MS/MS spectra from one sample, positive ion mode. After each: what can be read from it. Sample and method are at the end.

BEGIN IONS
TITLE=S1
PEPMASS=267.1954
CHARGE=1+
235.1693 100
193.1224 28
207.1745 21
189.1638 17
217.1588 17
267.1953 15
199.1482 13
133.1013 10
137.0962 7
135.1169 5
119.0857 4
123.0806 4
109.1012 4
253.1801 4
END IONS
Ion formula C16H27O3+; adduct and structure open. Eluted at 20.5 min.
Annotated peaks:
m/z 109.1012 C8H13+
m/z 119.0857 C9H11+
m/z 123.0806 C8H11O+
m/z 133.1013 C10H13+
m/z 135.1169 C10H15+
m/z 137.0962 C9H13O+
m/z 189.1638 C14H21+ (loss of C2H6O3)
m/z 193.1224 C12H17O2+ (loss of C4H10O)
m/z 199.1482 C15H19+ (loss of CH8O3)
m/z 207.1745 C14H23O+ (loss of C2H4O2)
m/z 217.1588 C15H21O+ (loss of CH6O2)
m/z 235.1693 C15H23O2+ (loss of CH4O)
m/z 253.1801 C15H25O3+ (loss of CH2)
m/z 267.1953 C16H27O3+ (precursor)

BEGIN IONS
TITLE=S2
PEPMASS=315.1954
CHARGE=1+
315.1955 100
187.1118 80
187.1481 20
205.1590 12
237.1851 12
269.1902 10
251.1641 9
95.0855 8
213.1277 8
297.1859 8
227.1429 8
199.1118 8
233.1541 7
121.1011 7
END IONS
Ion formula C20H27O3+; adduct and structure open. Eluted at 20.5 min.
Annotated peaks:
m/z 95.0855 C7H11+
m/z 121.1011 C9H13+
m/z 187.1118 C13H15O+
m/z 187.1481 C14H19+
m/z 199.1118 C14H15O+
m/z 205.1590 C14H21O+
m/z 213.1277 C15H17O+
m/z 227.1429 C16H19O+ (loss of C4H8O2)
m/z 233.1541 C15H21O2+ (loss of C5H6O)
m/z 251.1641 C15H23O3+ (loss of C5H4)
m/z 269.1902 C19H25O+ (loss of CH2O2)
m/z 297.1859 C20H25O2+ (loss of H2O)
m/z 315.1955 C20H27O3+ (precursor)

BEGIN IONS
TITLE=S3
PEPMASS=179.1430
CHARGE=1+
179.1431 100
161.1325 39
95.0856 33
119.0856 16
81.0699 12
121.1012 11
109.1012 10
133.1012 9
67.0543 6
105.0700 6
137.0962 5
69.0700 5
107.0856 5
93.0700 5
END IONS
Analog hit: 10-Hydroxydecanoic acid | O=C(O)CCCCCCCCCO | [M+H-2H2O]+ | delta +26.0157 | +C2H2. That gives C12H19O+. Probably C2H2 more (two carbons and a double bond); the site is not known. Treat the relationship as a lead only. Eluted at 20.5 min.
Annotated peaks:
m/z 67.0543 C5H7+
m/z 69.0700 C5H9+
m/z 81.0699 C6H9+ (loss of C6H10O)
m/z 93.0700 C7H9+ (loss of C5H10O)
m/z 95.0856 C7H11+ (loss of C5H8O)
m/z 105.0700 C8H9+ (loss of C4H10O)
m/z 107.0856 C8H11+ (loss of C4H8O)
m/z 109.1012 C8H13+ (loss of C4H6O)
m/z 119.0856 C9H11+ (loss of C3H8O)
m/z 121.1012 C9H13+ (loss of C3H6O)
m/z 133.1012 C10H13+ (loss of C2H6O)
m/z 137.0962 C9H13O+ (loss of C3H6)
m/z 161.1325 C12H17+ (loss of H2O)
m/z 179.1431 C12H19O+ (precursor)

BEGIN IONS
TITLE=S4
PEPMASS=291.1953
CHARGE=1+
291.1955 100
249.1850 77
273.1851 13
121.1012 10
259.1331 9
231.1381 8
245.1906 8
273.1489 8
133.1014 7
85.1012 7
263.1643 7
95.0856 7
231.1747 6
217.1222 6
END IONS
Ion formula C18H27O3+; adduct and structure open. Eluted at 20.5 min.
Annotated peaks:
m/z 85.1012 C6H13+
m/z 95.0856 C7H11+
m/z 121.1012 C9H13+
m/z 133.1014 C10H13+
m/z 217.1222 C14H17O2+ (loss of C4H10O)
m/z 231.1381 C15H19O2+ (loss of C3H8O)
m/z 231.1747 C16H23O+ (loss of C2H4O2)
m/z 245.1906 C17H25O+ (loss of CH2O2)
m/z 249.1850 C16H25O2+ (loss of C2H2O)
m/z 263.1643 C16H23O3+ (loss of C2H4)
m/z 273.1851 C18H25O2+ (loss of H2O)
m/z 291.1955 C18H27O3+ (precursor)

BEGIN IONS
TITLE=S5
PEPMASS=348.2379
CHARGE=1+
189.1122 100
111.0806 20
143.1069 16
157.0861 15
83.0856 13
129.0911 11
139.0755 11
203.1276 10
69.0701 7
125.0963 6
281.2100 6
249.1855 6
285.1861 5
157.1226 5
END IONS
Ion C17H34NO6+, likely [M+NH4]+ of C17H30O6; structure open. Eluted at 20.5 min.
Annotated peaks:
m/z 69.0701 C5H9+
m/z 83.0856 C6H11+
m/z 111.0806 C7H11O+
m/z 125.0963 C8H13O+
m/z 129.0911 C7H13O2+
m/z 139.0755 C8H11O2+
m/z 143.1069 C8H15O2+
m/z 157.0861 C8H13O3+
m/z 157.1226 C9H17O2+
m/z 189.1122 C9H17O4+
m/z 203.1276 C10H19O4+
m/z 249.1855 C16H25O2+ (loss of CH9NO4)

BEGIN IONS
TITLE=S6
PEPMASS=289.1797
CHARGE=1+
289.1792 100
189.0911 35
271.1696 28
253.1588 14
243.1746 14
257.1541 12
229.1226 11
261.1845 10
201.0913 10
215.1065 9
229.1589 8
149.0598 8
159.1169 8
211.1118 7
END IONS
Ion formula C18H25O3+; adduct and structure open. Eluted at 20.5 min.
Annotated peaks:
m/z 149.0598 C9H9O2+
m/z 159.1169 C12H15+
m/z 189.0911 C12H13O2+
m/z 201.0913 C13H13O2+ (loss of C5H12O)
m/z 211.1118 C15H15O+ (loss of C3H10O2)
m/z 215.1065 C14H15O2+ (loss of C4H10O)
m/z 229.1226 C15H17O2+ (loss of C3H8O)
m/z 229.1589 C16H21O+ (loss of C2H4O2)
m/z 243.1746 C17H23O+ (loss of CH2O2)
m/z 253.1588 C18H21O+ (loss of 2 H2O)
m/z 257.1541 C17H21O2+ (loss of CH4O)
m/z 261.1845 C17H25O2+ (loss of CO)
m/z 271.1696 C18H23O2+ (loss of H2O)
m/z 289.1792 C18H25O3+ (precursor)

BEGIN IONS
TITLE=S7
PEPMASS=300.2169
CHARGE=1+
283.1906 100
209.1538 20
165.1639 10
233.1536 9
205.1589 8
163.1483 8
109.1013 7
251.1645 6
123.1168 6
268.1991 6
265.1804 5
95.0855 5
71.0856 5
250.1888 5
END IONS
Ion formula C16H30NO4+; adduct and structure open. Eluted at 20.5 min.
Annotated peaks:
m/z 71.0856 C5H11+
m/z 95.0855 C7H11+
m/z 109.1013 C8H13+
m/z 123.1168 C9H15+
m/z 163.1483 C12H19+
m/z 165.1639 C12H21+
m/z 205.1589 C14H21O+ (loss of C2H9NO3)
m/z 209.1538 C13H21O2+ (loss of C3H9NO2)
m/z 233.1536 C15H21O2+ (loss of CH9NO2)
m/z 251.1645 C15H23O3+ (loss of CH7NO)
m/z 265.1804 C16H25O3+ (loss of H2O + NH3)
m/z 283.1906 C16H27O4+ (loss of NH3)

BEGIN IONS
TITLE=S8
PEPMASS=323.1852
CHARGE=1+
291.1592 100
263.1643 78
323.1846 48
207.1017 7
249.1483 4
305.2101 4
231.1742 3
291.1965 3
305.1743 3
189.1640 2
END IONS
Ion C18H27O5+, likely [M+H]+ of C18H26O5; structure open. Eluted at 20.6 min.
Annotated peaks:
m/z 207.1017 C12H15O3+
m/z 249.1483 C15H21O3+ (loss of C3H6O2)
m/z 263.1643 C16H23O3+ (loss of C2H4O2)
m/z 291.1592 C17H23O4+ (loss of CH4O)
m/z 323.1846 C18H27O5+ (precursor)

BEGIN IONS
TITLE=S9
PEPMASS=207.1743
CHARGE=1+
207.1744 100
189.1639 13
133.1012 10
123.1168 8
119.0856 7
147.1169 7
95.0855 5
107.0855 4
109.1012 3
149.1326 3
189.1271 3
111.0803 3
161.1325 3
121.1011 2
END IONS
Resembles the [M+H]+ spectrum of b-Caryophyllene oxide (C=C1CCC2OC2(C)CCC2C1CC2(C)C, m/z 221.1900); the precursor differs by -CH2. That gives C14H22O ([M+H]+). Probably one CH2 fewer (demethylated form or lower homolog); the site is not known. The scaffold is a hypothesis. Eluted at 20.6 min.
Annotated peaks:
m/z 95.0855 C7H11+
m/z 107.0855 C8H11+
m/z 109.1012 C8H13+ (loss of C6H10O)
m/z 111.0803 C7H11O+ (loss of C7H12)
m/z 119.0856 C9H11+ (loss of C5H12O)
m/z 121.1011 C9H13+ (loss of C5H10O)
m/z 123.1168 C9H15+ (loss of C5H8O)
m/z 133.1012 C10H13+ (loss of C4H10O)
m/z 147.1169 C11H15+ (loss of C3H8O)
m/z 149.1326 C11H17+ (loss of C3H6O)
m/z 161.1325 C12H17+ (loss of C2H6O)
m/z 189.1639 C14H21+ (loss of H2O)
m/z 207.1744 C14H23O+ (precursor)

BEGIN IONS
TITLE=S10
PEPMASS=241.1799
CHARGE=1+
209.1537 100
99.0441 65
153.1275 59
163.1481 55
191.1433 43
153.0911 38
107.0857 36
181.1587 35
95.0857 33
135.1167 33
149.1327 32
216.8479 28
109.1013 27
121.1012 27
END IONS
Ion C14H25O3+, likely [M+H]+ of C14H24O3; structure open. Eluted at 20.6 min.
Annotated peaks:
m/z 95.0857 C7H11+
m/z 99.0441 C5H7O2+
m/z 107.0857 C8H11+
m/z 109.1013 C8H13+
m/z 121.1012 C9H13+
m/z 135.1167 C10H15+
m/z 149.1327 C11H17+ (loss of C3H8O3)
m/z 153.0911 C9H13O2+ (loss of C5H12O)
m/z 153.1275 C10H17O+ (loss of C4H8O2)
m/z 163.1481 C12H19+ (loss of C2H6O3)
m/z 181.1587 C12H21O+ (loss of C2H4O2)
m/z 191.1433 C13H19O+ (loss of CH6O2)
m/z 209.1537 C13H21O2+ (loss of CH4O)

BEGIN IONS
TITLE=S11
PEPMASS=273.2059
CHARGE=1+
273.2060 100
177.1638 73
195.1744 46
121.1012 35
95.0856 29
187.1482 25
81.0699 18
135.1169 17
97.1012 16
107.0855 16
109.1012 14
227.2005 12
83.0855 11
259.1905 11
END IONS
Ion formula C15H29O4+; adduct and structure open. Class: Fatty Acyls. Eluted at 20.7 min.
Annotated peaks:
m/z 81.0699 C6H9+
m/z 83.0855 C6H11+
m/z 95.0856 C7H11+
m/z 97.1012 C7H13+
m/z 107.0855 C8H11+
m/z 109.1012 C8H13+
m/z 121.1012 C9H13+
m/z 135.1169 C10H15+
m/z 177.1638 C13H21+ (loss of C2H8O4)
m/z 187.1482 C14H19+ (loss of CH10O4)
m/z 195.1744 C13H23O+ (loss of C2H6O3)
m/z 227.2005 C14H27O2+ (loss of CH2O2)
m/z 259.1905 C14H27O4+ (loss of CH2)
m/z 273.2060 C15H29O4+ (precursor)

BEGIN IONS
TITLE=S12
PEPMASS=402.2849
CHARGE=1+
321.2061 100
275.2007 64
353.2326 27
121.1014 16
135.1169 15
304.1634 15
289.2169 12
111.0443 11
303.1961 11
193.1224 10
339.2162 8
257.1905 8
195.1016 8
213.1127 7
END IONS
Ion C21H40NO6+, likely [M+NH4]+ of C21H36O6; structure open. Eluted at 20.7 min.
Annotated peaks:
m/z 111.0443 C6H7O2+
m/z 121.1014 C9H13+
m/z 135.1169 C10H15+
m/z 193.1224 C12H17O2+
m/z 195.1016 C11H15O3+
m/z 213.1127 C11H17O4+
m/z 257.1905 C18H25O+
m/z 275.2007 C18H27O2+
m/z 289.2169 C19H29O2+
m/z 303.1961 C19H27O3+ (loss of C2H13NO3)
m/z 321.2061 C19H29O4+ (loss of C2H11NO2)
m/z 339.2162 C19H31O5+ (loss of C2H9NO)
m/z 353.2326 C20H33O5+ (loss of CH7NO)

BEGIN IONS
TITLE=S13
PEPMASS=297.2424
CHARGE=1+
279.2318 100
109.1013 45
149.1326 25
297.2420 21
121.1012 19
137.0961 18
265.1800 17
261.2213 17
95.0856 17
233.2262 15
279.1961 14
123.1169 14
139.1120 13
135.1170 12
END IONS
Ion formula C18H33O3+; adduct and structure open. Eluted at 20.8 min.
Annotated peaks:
m/z 95.0856 C7H11+
m/z 109.1013 C8H13+
m/z 121.1012 C9H13+
m/z 123.1169 C9H15+
m/z 135.1170 C10H15+
m/z 137.0961 C9H13O+
m/z 139.1120 C9H15O+
m/z 149.1326 C11H17+
m/z 233.2262 C17H29+ (loss of CH2O2 + H2O)
m/z 261.2213 C18H29O+ (loss of 2 H2O)
m/z 279.2318 C18H31O2+ (loss of H2O)
m/z 297.2420 C18H33O3+ (precursor)

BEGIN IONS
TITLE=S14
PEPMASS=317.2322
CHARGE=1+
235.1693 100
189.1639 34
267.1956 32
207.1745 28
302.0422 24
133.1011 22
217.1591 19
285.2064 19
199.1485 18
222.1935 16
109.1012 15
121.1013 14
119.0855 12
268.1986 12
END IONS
Ion C17H33O5+, likely [M+H]+ of C17H32O5; structure open. Eluted at 20.8 min.
Annotated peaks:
m/z 109.1012 C8H13+
m/z 119.0855 C9H11+
m/z 121.1013 C9H13+
m/z 133.1011 C10H13+
m/z 189.1639 C14H21+
m/z 199.1485 C15H19+
m/z 207.1745 C14H23O+
m/z 217.1591 C15H21O+
m/z 235.1693 C15H23O2+ (loss of C2H10O3)
m/z 267.1956 C16H27O3+ (loss of CH6O2)
m/z 285.2064 C16H29O4+ (loss of CH4O)

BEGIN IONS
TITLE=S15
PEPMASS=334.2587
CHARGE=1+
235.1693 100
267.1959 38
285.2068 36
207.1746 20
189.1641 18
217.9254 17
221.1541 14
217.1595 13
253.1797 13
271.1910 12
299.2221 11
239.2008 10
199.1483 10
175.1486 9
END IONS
Ion C17H36NO5+, likely [M+NH4]+ of C17H32O5; structure open. Eluted at 20.9 min.
Annotated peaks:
m/z 175.1486 C13H19+
m/z 189.1641 C14H21+
m/z 207.1746 C14H23O+
m/z 217.1595 C15H21O+
m/z 221.1541 C14H21O2+
m/z 235.1693 C15H23O2+ (loss of C2H13NO3)
m/z 239.2008 C15H27O2+ (loss of C2H9NO3)
m/z 253.1797 C15H25O3+ (loss of C2H11NO2)
m/z 267.1959 C16H27O3+ (loss of CH9NO2)
m/z 271.1910 C15H27O4+ (loss of C2H9NO)
m/z 285.2068 C16H29O4+ (loss of CH7NO)
m/z 299.2221 C17H31O4+ (loss of H2O + NH3)

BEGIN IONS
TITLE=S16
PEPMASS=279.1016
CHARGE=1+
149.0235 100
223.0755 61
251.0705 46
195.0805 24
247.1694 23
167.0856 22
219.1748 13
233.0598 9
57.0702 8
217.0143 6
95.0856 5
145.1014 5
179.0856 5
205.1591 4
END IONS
Ion formula C18H15O3+; adduct and structure open. Eluted at 20.9 min.
Annotated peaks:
m/z 149.0235 C8H5O3+
m/z 167.0856 C13H11+
m/z 179.0856 C14H11+
m/z 195.0805 C14H11O+ (loss of C4H4O2)
m/z 223.0755 C15H11O2+ (loss of C3H4O)
m/z 233.0598 C16H9O2+ (loss of C2H6O)
m/z 251.0705 C16H11O3+ (loss of C2H4)

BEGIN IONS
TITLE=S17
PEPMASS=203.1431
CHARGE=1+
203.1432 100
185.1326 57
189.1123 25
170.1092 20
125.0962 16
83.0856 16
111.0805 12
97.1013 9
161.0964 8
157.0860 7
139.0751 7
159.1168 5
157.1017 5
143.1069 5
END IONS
Ion formula C14H19O+; adduct and structure open. Eluted at 20.9 min.
Annotated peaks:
m/z 83.0856 C6H11+
m/z 97.1013 C7H13+
m/z 111.0805 C7H11O+ (loss of C7H8)
m/z 125.0962 C8H13O+ (loss of C6H6)
m/z 157.1017 C12H13+ (loss of C2H6O)
m/z 159.1168 C12H15+ (loss of C2H4O)
m/z 161.0964 C11H13O+ (loss of C3H6)
m/z 170.1092 C13H14+•
m/z 185.1326 C14H17+ (loss of H2O)
m/z 203.1432 C14H19O+ (precursor)

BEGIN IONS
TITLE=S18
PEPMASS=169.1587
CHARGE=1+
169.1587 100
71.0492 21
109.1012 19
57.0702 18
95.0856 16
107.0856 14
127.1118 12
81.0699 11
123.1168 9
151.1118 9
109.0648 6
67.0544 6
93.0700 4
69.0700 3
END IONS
Ion formula C11H21O+; adduct and structure open. May be an in-source fragment. Eluted at 21.0 min.
Annotated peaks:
m/z 57.0702 C4H9+
m/z 67.0544 C5H7+
m/z 69.0700 C5H9+
m/z 71.0492 C4H7O+ (loss of C7H14)
m/z 81.0699 C6H9+ (loss of C5H12O)
m/z 95.0856 C7H11+ (loss of C4H10O)
m/z 107.0856 C8H11+ (loss of C3H10O)
m/z 109.1012 C8H13+ (loss of C3H8O)
m/z 123.1168 C9H15+ (loss of C2H6O)
m/z 127.1118 C8H15O+ (loss of C3H6)
m/z 169.1587 C11H21O+ (precursor)

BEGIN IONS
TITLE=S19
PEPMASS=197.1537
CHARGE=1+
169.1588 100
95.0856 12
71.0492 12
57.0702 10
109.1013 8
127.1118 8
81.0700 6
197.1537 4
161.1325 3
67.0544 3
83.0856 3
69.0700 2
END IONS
Ion formula C12H21O2+; adduct and structure open. Eluted at 21.0 min.
Annotated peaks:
m/z 57.0702 C4H9+
m/z 71.0492 C4H7O+
m/z 81.0700 C6H9+
m/z 95.0856 C7H11+
m/z 109.1013 C8H13+ (loss of C4H8O2)
m/z 127.1118 C8H15O+ (loss of C4H6O)
m/z 169.1588 C11H21O+ (loss of CO)
m/z 197.1537 C12H21O2+ (precursor)

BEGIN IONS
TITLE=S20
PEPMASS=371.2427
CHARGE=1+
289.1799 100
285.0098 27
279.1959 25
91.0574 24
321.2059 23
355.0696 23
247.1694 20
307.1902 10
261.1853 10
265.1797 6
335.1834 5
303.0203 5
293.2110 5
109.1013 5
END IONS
Ion C20H35O6+, likely [M+H]+ of C20H34O6; structure open. Eluted at 21.0 min.
Annotated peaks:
m/z 109.1013 C8H13+
m/z 261.1853 C17H25O2+
m/z 265.1797 C16H25O3+
m/z 279.1959 C17H27O3+ (loss of C3H8O3)
m/z 289.1799 C18H25O3+ (loss of C2H10O3)
m/z 293.2110 C18H29O3+ (loss of C2H6O3)
m/z 307.1902 C18H27O4+ (loss of C2H8O2)
m/z 321.2059 C19H29O4+ (loss of CH6O2)

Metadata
Listed for the study as a whole: Synechococcus, environmental samples
Instrument: Q Exactive HF
Preparation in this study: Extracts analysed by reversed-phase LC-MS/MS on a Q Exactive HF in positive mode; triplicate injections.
Sample metadata: method: positive mode LC-MS/MS, Q Exactive HF; material: marine dissolved organic matter
Title: DOM Interlab-LCMS 2021 - Lab24
